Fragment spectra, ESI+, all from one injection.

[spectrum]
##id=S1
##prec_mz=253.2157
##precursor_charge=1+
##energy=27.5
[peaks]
69.0706 : 100 C5H9+
81.0704 : 78 C6H9+
95.0859 : 77 C7H11+
55.0550 : 74 C4H7+
83.0861 : 70 C6H11+
97.1016 : 56 C7H13+
217.1947 : 52 C16H25+ (loss of 2 H2O)
67.0549 : 46 C5H7+
235.2053 : 39 C16H27O+ (loss of H2O)
98.9846 : 36
109.1014 : 36 C8H13+
121.1013 : 35 C9H13+
253.2159 : 34 precursor
93.0703 : 33 C7H9+
135.1167 : 32 C10H15+
133.1011 : 29 C10H13+
107.0858 : 25 C8H11+
79.0548 : 23 C6H7+
Annotation: Ion formula C16H29O2+; adduct and structure open. Likely class: Fatty Acyls.

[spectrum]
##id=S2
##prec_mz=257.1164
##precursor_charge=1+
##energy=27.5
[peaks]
257.1167 : 100 precursor
229.1220 : 34 C15H17O2+ (loss of CO)
227.0698 : 15 C14H11O3+ (loss of C2H6)
239.1062 : 13 C16H15O2+ (loss of H2O)
242.0934 : 13 C15H14O3+•
159.0803 : 11 C11H11O+ (loss of C5H6O2)
211.1113 : 10 C15H15O+ (loss of CH2O2)
69.0342 : 9 C4H5O+
203.0699 : 7 C12H11O3+ (loss of C4H6)
199.0750 : 6 C13H11O2+ (loss of C3H6O)
179.0854 : 6 C14H11+ (loss of C2H6O3)
214.0987 : 6 C14H14O2+•
197.0959 : 5 C14H13O+ (loss of C2H4O2)
175.0752 : 5 C11H11O2+ (loss of C5H6O)
129.0698 : 5 C10H9+
225.0907 : 5 C15H13O2+ (loss of CH4O)
196.0881 : 5 C14H12O+•
154.0774 : 4 C12H10+•
Annotation: Ion formula C16H17O3+; adduct and structure open.

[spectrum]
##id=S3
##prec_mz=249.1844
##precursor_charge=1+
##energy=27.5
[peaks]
249.1844 : 100 precursor
121.1012 : 65 C9H13+
93.0703 : 62 C7H9+
79.0548 : 58 C6H7+
67.0549 : 46 C5H7+
107.0857 : 41 C8H11+
81.0704 : 34 C6H9+
91.0546 : 31 C7H7+
95.0859 : 28 C7H11+
135.1168 : 21 C10H15+
231.0648 : 20
203.0704 : 19
55.0550 : 17 C4H7+
133.1011 : 16 C10H13+
69.0705 : 15 C5H9+
119.0855 : 15 C9H11+
105.0701 : 14 C8H9+
131.0855 : 13 C10H11+
Annotation: Ion formula C16H25O2+; adduct and structure open.

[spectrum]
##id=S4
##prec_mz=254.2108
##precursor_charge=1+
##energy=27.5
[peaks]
254.2110 : 100 precursor
98.0603 : 64 C5H8NO+
80.0500 : 47 C5H6N+
70.0658 : 15 C4H8N+
70.0293 : 4 C3H4NO+
72.0449 : 4 C3H6NO+
98.9844 : 4
236.2003 : 3 C15H26NO+ (loss of H2O)
68.0502 : 2
69.9828 : 2
100.0759 : 2
71.0497 : 2
69.0341 : 2
56.0503 : 2
81.0340 : 1
82.0656 : 1
55.0550 : 1
53.0393 : 1
Annotation: Ion formula C15H28NO2+; adduct and structure open.

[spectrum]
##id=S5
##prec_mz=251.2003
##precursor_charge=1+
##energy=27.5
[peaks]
67.0549 : 100 C5H7+
81.0704 : 95 C6H9+
95.0859 : 71 C7H11+
251.2003 : 51 precursor
98.9845 : 51
109.1014 : 45 C8H13+
123.1169 : 27 C9H15+
93.0704 : 18 C7H9+
107.0859 : 13 C8H11+
79.0548 : 12 C6H7+
121.1012 : 12 C9H13+
135.1167 : 11 C10H15+
55.0550 : 9 C4H7+
69.0706 : 8 C5H9+
233.1896 : 7 C16H25O+ (loss of H2O)
215.1791 : 7 C16H23+ (loss of 2 H2O)
137.1322 : 6 C10H17+
149.1324 : 6 C11H17+
Annotation: Ion formula C16H27O2+; adduct and structure open. Likely class: Fatty Acyls.

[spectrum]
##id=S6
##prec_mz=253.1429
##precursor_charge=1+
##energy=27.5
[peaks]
121.0649 : 100 C8H9O+
217.1221 : 96 C14H17O2+ (loss of 2 H2O)
98.9845 : 74
235.1325 : 52 C14H19O3+ (loss of H2O)
81.0704 : 48 C6H9+
93.0703 : 41 C7H9+
199.1115 : 34 C14H15O+ (loss of 3 H2O)
109.0650 : 32 C7H9O+
253.1428 : 32 precursor
105.0701 : 27 C8H9+
189.1270 : 26 C13H17O+ (loss of CH2O2 + H2O)
147.1166 : 26 C11H15+
95.0859 : 20 C7H11+
79.0548 : 19 C6H7+
107.0858 : 19 C8H11+
91.0547 : 16 C7H7+
175.1116 : 16 C12H15O+ (loss of C2H6O3)
193.1219 : 16 C12H17O2+ (loss of C2H4O2)
Annotation: Ion formula C14H21O4+; adduct and structure open.

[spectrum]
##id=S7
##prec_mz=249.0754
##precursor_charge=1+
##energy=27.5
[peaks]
231.0648 : 100 C13H11O4+ (loss of H2O)
203.0700 : 99 C12H11O3+ (loss of CH2O2)
188.0466 : 59 C11H8O3+•
249.0755 : 21 precursor
185.0596 : 9 C12H9O2+ (loss of CH2O2 + H2O)
145.0646 : 7 C10H9O+
160.0517 : 7
175.0752 : 7 C11H11O2+ (loss of C2H2O3)
205.0857 : 5 C12H13O3+ (loss of CO2)
173.0232 : 4
117.0700 : 4
172.0516 : 4
131.0490 : 3
163.0752 : 3
129.0700 : 3
161.0597 : 3
159.0438 : 3
173.0593 : 3
Annotation: C13H13O5+; most likely C13H12O5 as [M+H]+. No structure assigned.
Structure candidates for C13H12O5 [M+H]+, most likely first: 3-(4,7-dimethoxy-1-benzofuran-5-yl)prop-2-enoic acid, COc1c(C=CC(=O)O)cc(OC)c2occc12: 0.06; Coriandrone E, COc1c2c(cc3occc13)C(O)C(C)OC2=O: 0.05; something else: 0.89

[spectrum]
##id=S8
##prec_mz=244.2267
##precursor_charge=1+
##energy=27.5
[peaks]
200.2006 : 100 C12H26NO+ (loss of C2H4O)
226.2162 : 42 C14H28NO+ (loss of H2O)
182.1902 : 23 C12H24N+ (loss of C2H6O2)
55.0550 : 9
74.0607 : 8 C3H8NO+
69.0706 : 6
83.0860 : 6
56.0502 : 5 C3H6N+
58.0659 : 5 C3H8N+
244.2274 : 4 precursor
198.1855 : 3
72.0452 : 3
98.0968 : 2
70.0658 : 2 C4H8N+
84.0813 : 2
Annotation: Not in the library, but it fragments like a known compound (CCCCCCCCCCNC(CO)C(=O)O) offset by -1.9793 = +CH2 -O. Ion C14H30NO2+, neutral C14H29NO2. The scaffold is a hypothesis. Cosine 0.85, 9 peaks.

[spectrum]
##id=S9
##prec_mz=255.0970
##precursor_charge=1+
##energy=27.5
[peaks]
123.0553 : 100 C6H7N2O+
106.0290 : 6 C6H4NO+
57.0343 : 3 C3H5O+
133.0496 : 3 C5H9O4+ from *C1OC(CO)C(O)C1O
73.0291 : 2 C3H5O2+
85.0288 : 2 C4H5O2+
Annotation: Putatively Nicotinamide riboside (C11H15N2O5, [M]+): NC(=O)c1ccc[n+](C2OC(CO)C(O)C2O)c1. (Organic oxygen compounds / Organooxygen compounds).

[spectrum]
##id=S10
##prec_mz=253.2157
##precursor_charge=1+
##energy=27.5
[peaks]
95.0859 : 100 C7H11+
81.0704 : 96 C6H9+
98.9845 : 78
67.0550 : 62 C5H7+
109.1014 : 58 C8H13+
69.0706 : 33 C5H9+
57.0707 : 23 C4H9+
55.0550 : 23 C4H7+
123.1169 : 22 C9H15+
83.0861 : 22 C6H11+
97.1015 : 17 C7H13+
207.2100 : 16
79.0548 : 12 C6H7+
71.0862 : 12 C5H11+
235.2058 : 12 C16H27O+ (loss of H2O)
137.1321 : 12 C10H17+
217.1951 : 11 C16H25+ (loss of 2 H2O)
93.0704 : 9 C7H9+
Annotation: Ion formula C16H29O2+; adduct and structure open.

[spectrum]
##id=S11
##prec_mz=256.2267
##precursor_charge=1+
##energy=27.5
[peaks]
256.2267 : 100 precursor
210.2213 : 64 C14H28N+ (loss of CH2O2)
70.0658 : 22 C4H8N+
84.0813 : 15 C5H10N+
98.0604 : 8 C5H8NO+
57.0706 : 5 C4H9+
87.0445 : 2
71.0861 : 2
55.0549 : 2
69.0703 : 1
86.0604 : 1
Annotation: C15H30NO2+; most likely C15H29NO2 as [M+H]+. No structure assigned.

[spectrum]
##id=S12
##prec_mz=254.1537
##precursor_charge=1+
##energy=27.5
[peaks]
254.1537 : 100 precursor
147.1041 : 69 C10H13N+•
148.1121 : 3 C10H14N+
98.9847 : 2
120.0807 : 1
Annotation: C17H20NO+; most likely C17H19NO as [M+H]+. No structure assigned.

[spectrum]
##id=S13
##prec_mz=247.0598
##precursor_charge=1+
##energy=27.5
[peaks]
247.0597 : 100 precursor
232.0362 : 51 C12H8O5+•
186.0308 : 37 C11H6O3+•
201.0543 : 25 C12H9O3+ (loss of CH2O2)
203.0336 : 17 C11H7O4+ (loss of C2H4O)
175.0388 : 6 C10H7O3+ (loss of C3H4O2)
173.0595 : 5 C11H9O2+ (loss of C2H2O3)
171.0437 : 3 C11H7O2+ (loss of C2H4O3)
229.0490 : 3 C13H9O4+ (loss of H2O)
214.0260 : 3
158.0361 : 3
201.0189 : 2
173.0228 : 2
187.0383 : 2
170.0363 : 2
Annotation: C13H11O5+; most likely C13H10O5 as [M+H]+. No structure assigned.
Structure candidates for C13H10O5 [M+H]+, most likely first: Coriandrone C, COc1c2ccoc2cc2cc(CO)oc(=O)c12: 0.10; something else: 0.90

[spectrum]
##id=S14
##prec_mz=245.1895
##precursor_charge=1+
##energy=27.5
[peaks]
245.1896 : 100 precursor
91.0546 : 97 C7H7+
105.0701 : 85 C8H9+
147.0801 : 67 C10H11O+ (loss of C7H14)
175.1480 : 49 C13H19+ (loss of C4H6O)
119.0491 : 43 C8H7O+
161.0960 : 23 C11H13O+ (loss of C6H12)
71.0498 : 21 C4H7O+
119.0856 : 19 C9H11+
105.0337 : 18 C7H5O+
117.0697 : 17 C9H9+
79.0547 : 17 C6H7+
93.0704 : 16 C7H9+
129.0696 : 15 C10H9+
77.0392 : 14 C6H5+
97.0651 : 12 C6H9O+
55.0550 : 12 C4H7+
133.0648 : 11 C9H9O+
Annotation: Ion formula C17H25O+; adduct and structure open.

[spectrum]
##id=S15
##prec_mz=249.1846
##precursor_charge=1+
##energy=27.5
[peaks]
249.1847 : 100 precursor
93.0703 : 60 C7H9+
79.0548 : 43 C6H7+
107.0858 : 35 C8H11+
121.1013 : 32 C9H13+
81.0704 : 30 C6H9+
135.1167 : 30 C10H15+
91.0547 : 25 C7H7+
95.0859 : 24 C7H11+
67.0549 : 23 C5H7+
119.0856 : 22 C9H11+
105.0702 : 22 C8H9+
147.1167 : 22 C11H15+
133.1012 : 20 C10H13+
69.0706 : 20 C5H9+
55.0550 : 16 C4H7+
231.0650 : 16
203.0700 : 13
Annotation: Ion formula C16H25O2+; adduct and structure open.

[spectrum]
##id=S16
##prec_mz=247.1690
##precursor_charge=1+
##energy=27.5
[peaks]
247.1690 : 100 precursor
119.0857 : 39 C9H11+
91.0547 : 32 C7H7+
105.0702 : 32 C8H9+
145.1010 : 29 C11H13+
229.1585 : 26 C16H21O+ (loss of H2O)
131.0855 : 26 C10H11+
117.0700 : 20 C9H9+
211.1479 : 18 C16H19+ (loss of 2 H2O)
81.0705 : 14 C6H9+
133.1011 : 14 C10H13+
157.1010 : 14 C12H13+ (loss of C4H10O2)
147.1167 : 14 C11H15+
185.1323 : 13 C14H17+ (loss of C2H6O2)
93.0703 : 13 C7H9+
175.1116 : 12 C12H15O+ (loss of C4H8O)
79.0548 : 12 C6H7+
159.1167 : 12 C12H15+ (loss of C4H8O2)
Annotation: Ion formula C16H23O2+; adduct and structure open.

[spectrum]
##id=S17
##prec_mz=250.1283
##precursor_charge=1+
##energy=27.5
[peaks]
88.0762 : 100 C4H10NO+
85.0289 : 13 C4H5O2+
98.9846 : 9
136.0616 : 7
70.0659 : 3
97.0288 : 3
69.0342 : 2
127.0391 : 2
Annotation: C10H20NO6+; most likely C10H19NO6 as [M+H]+. No structure assigned.
Structure candidates for C10H19NO6 [M+H]+, most likely first: 2-(hydroxymethyl)-6-morpholin-4-yloxane-3,4,5-triol, OCC1OC(N2CCOCC2)C(O)C(O)C1O: 0.09; N-[3,4,5-trihydroxy-6-(hydroxymethyl)oxan-2-yl]butanamide, CCCC(=O)NC1OC(CO)C(O)C(O)C1O: 0.03; something else: 0.88

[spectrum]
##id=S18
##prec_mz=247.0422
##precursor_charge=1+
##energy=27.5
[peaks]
247.0422 : 100 precursor
229.0317 : 23 C7H10NaO7+ (loss of H2O)
86.0969 : 1
169.0104 : 1
57.9735 : 1
197.0059 : 1
163.9127 : 1
244.8459 : 1
Annotation: C7H12NaO8+; most likely C7H12O8 as [M+Na]+. No structure assigned.
Structure candidates for C7H12O8 [M+Na]+, most likely first: 2,3,4,5-tetrahydroxy-6-methoxy-6-oxohexanoic acid, COC(=O)C(O)C(O)C(O)C(O)C(=O)O (in silico): 0.06; 3,4,5,6-tetrahydroxy-3-methoxyoxane-2-carboxylic acid, COC1(O)C(C(=O)O)OC(O)C(O)C1O: 0.05; something else: 0.89

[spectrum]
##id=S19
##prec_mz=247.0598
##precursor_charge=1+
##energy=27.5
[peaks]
188.0465 : 100 C11H8O3+•
247.0598 : 83 precursor
229.0492 : 43 C13H9O4+ (loss of H2O)
201.0543 : 38 C12H9O3+ (loss of CH2O2)
232.0362 : 19 C12H8O5+•
175.0753 : 17 C11H11O2+ (loss of C2O3)
214.0257 : 14
173.0594 : 11 C11H9O2+ (loss of C2H2O3)
145.0647 : 10 C10H9O+
219.0650 : 10 C12H11O4+ (loss of CO)
203.0700 : 10 C12H11O3+ (loss of CO2)
205.0493 : 9 C11H9O4+ (loss of C2H2O)
186.0309 : 9
187.0386 : 8 C11H7O3+ (loss of C2H4O2)
171.0439 : 8 C11H7O2+ (loss of C2H4O3)
115.0544 : 7 C9H7+
117.0699 : 6 C9H9+
189.0179 : 6
Annotation: C13H11O5+; most likely C13H10O5 as [M+H]+. No structure assigned.

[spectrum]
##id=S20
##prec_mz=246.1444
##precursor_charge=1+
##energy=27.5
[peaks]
141.1021 : 100 C7H13N2O+
212.0916 : 100
166.0862 : 94 C9H12NO2+ (loss of CH8N2O2)
86.0970 : 92 C5H12N+
87.0558 : 77 C3H7N2O+
229.1179 : 68 C10H17N2O4+ (loss of NH3)
110.0238 : 66 C5H4NO2+
187.1075 : 64 C8H15N2O3+ (loss of C2H5NO)
69.0706 : 51 C5H9+
113.1075 : 45 C6H13N2+
200.1394 : 31 C9H18N3O2+ (loss of CH2O2)
84.0813 : 31 C5H10N+
72.0815 : 29 C4H10N+
143.1178 : 26 C7H15N2O+
132.1018 : 23 C6H14NO2+
98.0241 : 19 C4H4NO2+
70.0295 : 15 C3H4NO+
85.0401 : 15 C3H5N2O+
Annotation: C10H20N3O4+; most likely C10H19N3O4 as [M+H]+. No structure assigned. Likely class: Carboxylic acids and derivatives.
Structure candidates for C10H19N3O4 [M+H]+, most likely first: Asparaginyl-Isoleucine, CCC(C)C(NC(=O)C(N)CC(N)=O)C(=O)O: 0.18; Asn-Leu, CC(C)CC(NC(=O)C(N)CC(N)=O)C(=O)O: 0.04; something else: 0.78

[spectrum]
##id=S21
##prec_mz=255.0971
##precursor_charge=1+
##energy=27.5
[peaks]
123.0553 : 100 C6H7N2O+
106.0290 : 5 C6H4NO+
57.0343 : 3 C3H5O+
133.0495 : 3 C5H9O4+ from *C1OC(CO)C(O)C1O
232.1025 : 3
73.0290 : 2 C3H5O2+
85.0290 : 2 C4H5O2+
55.0186 : 2 C3H3O+
Annotation: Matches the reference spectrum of Nicotinamide riboside. Formula C11H15N2O5, ion [M]+, structure C(O)C1OC([n+]2cccc(C(N)=O)c2)C(O)C1O. Compound class: Organic oxygen compounds > Organooxygen compounds.

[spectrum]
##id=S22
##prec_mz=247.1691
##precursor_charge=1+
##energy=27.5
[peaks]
247.1687 : 100 precursor
105.0702 : 51 C8H9+
81.0705 : 38 C6H9+
91.0547 : 35 C7H7+
119.0857 : 30 C9H11+
145.1011 : 27 C11H13+
133.1011 : 23 C10H13+
131.0855 : 22 C10H11+
79.0549 : 21 C6H7+
107.0495 : 20 C7H7O+
93.0704 : 18 C7H9+
229.1583 : 14 C16H21O+ (loss of H2O)
95.0859 : 14 C7H11+
117.0699 : 13 C9H9+
135.0804 : 13 C9H11O+
69.0707 : 12 C5H9+
67.0550 : 11 C5H7+
159.1169 : 11 C12H15+ (loss of C4H8O2)
Annotation: Ion formula C16H23O2+; adduct and structure open.

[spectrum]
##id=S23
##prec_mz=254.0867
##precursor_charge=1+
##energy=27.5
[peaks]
219.0498 : 100 C8H11O7+ (loss of H2O + NH3)
159.0286 : 47 C6H7O5+ (loss of C2H9NO3)
103.0393 : 18 C4H7O3+
75.0447 : 13 C3H7O2+
61.0291 : 5 C2H5O2+
71.0134 : 5 C3H3O2+
131.0338 : 4 C5H7O4+
87.0444 : 4
89.0237 : 3
187.0231 : 3
71.0640 : 2
98.9847 : 2
Annotation: C8H16NO8+; most likely C8H12O8 as [M+NH4]+. No structure assigned.
Structure candidates for C8H12O8 [M+NH4]+, most likely first: COC(=O)C(O)C(O)(C(=O)OC)C(=O)OC (in silico): 0.13; COC(=O)C(O)C(O)(CC(=O)O)C(=O)OC: 0.09; something else: 0.78

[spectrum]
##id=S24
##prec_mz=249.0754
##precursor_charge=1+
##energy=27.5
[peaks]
231.0650 : 100 C13H11O4+ (loss of H2O)
249.0756 : 60 precursor
216.0416 : 50 C12H8O4+•
188.0467 : 36 C11H8O3+•
203.0701 : 18 C12H11O3+ (loss of CH2O2)
175.0751 : 9 C11H11O2+ (loss of C2H2O3)
161.0596 : 8 C10H9O2+ (loss of C3H4O3)
189.0545 : 8 C11H9O3+ (loss of C2H4O2)
200.0463 : 7
147.0802 : 6 C10H11O+
199.0387 : 6 C12H7O3+ (loss of CH6O2)
147.0441 : 5 C9H7O2+
187.0387 : 5 C11H7O3+ (loss of C2H6O2)
221.0809 : 5 C12H13O4+ (loss of CO)
91.0548 : 5 C7H7+
119.0856 : 4
160.0520 : 4
93.0704 : 4
Annotation: C13H13O5+; most likely C13H12O5 as [M+H]+. No structure assigned.
Structure candidates for C13H12O5 [M+H]+, most likely first: Coriandrone E, COc1c2c(cc3occc13)C(O)C(C)OC2=O: 0.28; 4,9-dimethoxy-7H-furo[3,2-g]chromen-7-ol, COc1c2c(c(OC)c3occc13)OC(O)C=C2: 0.19; 3-(6,7-dimethoxy-1-benzofuran-5-yl)prop-2-enoic acid, COc1c(C=CC(=O)O)cc2ccoc2c1OC: 0.05; something else: 0.48

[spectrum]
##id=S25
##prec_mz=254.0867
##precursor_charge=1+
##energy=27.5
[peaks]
219.0497 : 100 C8H11O7+ (loss of H2O + NH3)
159.0287 : 42 C6H7O5+ (loss of C2H9NO3)
103.0393 : 19 C4H7O3+
75.0446 : 15 C3H7O2+
61.0293 : 6 C2H5O2+
71.0133 : 6 C3H3O2+
131.0339 : 6 C5H7O4+
87.0445 : 4
187.0238 : 3
89.0236 : 3
71.0642 : 3
98.9842 : 2
Annotation: C8H16NO8+; most likely C8H12O8 as [M+NH4]+. No structure assigned.
Structure candidates for C8H12O8 [M+NH4]+, most likely first: COC(=O)C(O)C(O)(C(=O)OC)C(=O)OC (in silico): 0.13; COC(=O)C(O)C(O)(CC(=O)O)C(=O)OC: 0.09; something else: 0.78

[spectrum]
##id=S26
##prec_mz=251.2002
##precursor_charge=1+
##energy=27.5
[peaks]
67.0549 : 100 C5H7+
81.0704 : 96 C6H9+
95.0859 : 86 C7H11+
98.9845 : 68
251.2002 : 45 precursor
109.1014 : 40 C8H13+
93.0703 : 27 C7H9+
121.1012 : 22 C9H13+
79.0548 : 21 C6H7+
133.1011 : 19 C10H13+
107.0858 : 18 C8H11+
215.1789 : 16 C16H23+ (loss of 2 H2O)
135.1167 : 15 C10H15+
83.0860 : 15 C6H11+
55.0550 : 14 C4H7+
123.1168 : 14 C9H15+
69.0705 : 14 C5H9+
91.0546 : 14 C7H7+
Annotation: Ion formula C16H27O2+; adduct and structure open. Likely class: Fatty Acyls.

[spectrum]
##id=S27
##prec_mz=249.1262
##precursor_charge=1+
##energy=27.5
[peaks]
72.0814 : 100 C4H10N+ valine immonium
150.0581 : 19 C5H12NO2S+ from *NC(CCSC)C(=O)O
104.0531 : 10 C4H10NS+
55.0550 : 10 C4H7+
249.1263 : 9 precursor
56.0503 : 6 C3H6N+
133.0317 : 5 C5H9O2S+ from *C(CCSC)C(=O)O
61.0114 : 3
231.0646 : 2
203.0697 : 2
120.0807 : 2
Annotation: [M+H]+ of C10H20N2O3S; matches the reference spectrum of NC(C(=O)NC(CCSC)C(=O)O)C(C)C. Compound class: Organic acids and derivatives / Carboxylic acids and derivatives. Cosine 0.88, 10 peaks.

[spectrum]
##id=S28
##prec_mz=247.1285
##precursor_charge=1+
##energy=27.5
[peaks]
84.0813 : 100 C5H10N+
86.0969 : 13 C5H12N+
56.9656 : 7
74.0244 : 7 C2H4NO2+
102.0916 : 7 C5H12NO+
119.0191 : 6
72.0814 : 5 C4H10N+
84.0449 : 5 C4H6NO+
230.1024 : 4 C10H16NO5+ (loss of NH3)
223.0123 : 3
193.0025 : 3
146.9963 : 3
165.0071 : 3
67.0549 : 3
150.0545 : 3
100.0761 : 2
174.9916 : 2
247.1297 : 2 precursor
Annotation: Ion formula C10H19N2O5+; adduct and structure open. Likely class: Carboxylic acids and derivatives.

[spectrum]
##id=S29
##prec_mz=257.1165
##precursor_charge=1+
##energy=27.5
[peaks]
257.1168 : 100 precursor
229.1220 : 29 C15H17O2+ (loss of CO)
227.0699 : 16 C14H11O3+ (loss of C2H6)
239.1063 : 14 C16H15O2+ (loss of H2O)
242.0935 : 14 C15H14O3+•
159.0803 : 10 C11H11O+ (loss of C5H6O2)
211.1114 : 10 C15H15O+ (loss of CH2O2)
69.0342 : 9 C4H5O+
199.0751 : 7 C13H11O2+ (loss of C3H6O)
179.0853 : 6 C14H11+ (loss of C2H6O3)
197.0960 : 6 C14H13O+ (loss of C2H4O2)
203.0701 : 5 C12H11O3+ (loss of C4H6)
196.0880 : 5 C14H12O+•
225.0908 : 5 C15H13O2+ (loss of CH4O)
175.0753 : 5 C11H11O2+ (loss of C5H6O)
214.0986 : 5 C14H14O2+•
226.0984 : 4 C15H14O2+•
224.0829 : 4 C15H12O2+•
Annotation: Ion formula C16H17O3+; adduct and structure open.

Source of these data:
Source given for the study: Coriandrum sativum
MS platform: Q Exactive
Dataset: Reference metabolome of Coriandrum sativum, several tissues, redundant spectra removed
